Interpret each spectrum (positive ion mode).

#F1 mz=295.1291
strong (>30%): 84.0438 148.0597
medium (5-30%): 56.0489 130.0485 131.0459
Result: Likely formula C14H18N2O5 ([M+H]+, ion C14H19N2O5+). Class: Carboxylic acids and derivatives. It comes off at 12.1 min.
Structure candidates for C14H18N2O5 [M+H]+, most likely first: 2-[3-(4-aminophenyl)propanoylamino]pentanedioic acid, Nc1ccc(CCC(=O)NC(CCC(=O)O)C(=O)O)cc1 (0.16); 2-[(4-ethylphenyl)carbamoylamino]pentanedioic acid, CCc1ccc(NC(=O)NC(CCC(=O)O)C(=O)O)cc1 (0.05); 2-[(3,4-dimethylphenyl)carbamoylamino]pentanedioic acid, Cc1ccc(NC(=O)NC(CCC(=O)O)C(=O)O)cc1C (0.03); something else (0.76)

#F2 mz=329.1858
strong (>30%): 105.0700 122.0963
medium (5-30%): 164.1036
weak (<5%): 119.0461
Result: Main product ions: 122.0963 C8H12N+, 119.0461 C3H7N2O3+, 105.0700 C8H9+. The ion is C19H25N2O3+. It comes off at 13.1 min.

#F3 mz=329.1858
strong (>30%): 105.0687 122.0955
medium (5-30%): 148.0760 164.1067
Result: The ion is C19H25N2O3+. It comes off at 13.5 min.

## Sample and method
Organism: Streptomyces sp.
Instrument: 6530A Q-TOF LC/MS
Strain: KL118A
Latitude and longitude as deposited: 18.06 N, 89.48 W
Study: Mexican Actinobacterial Isolates
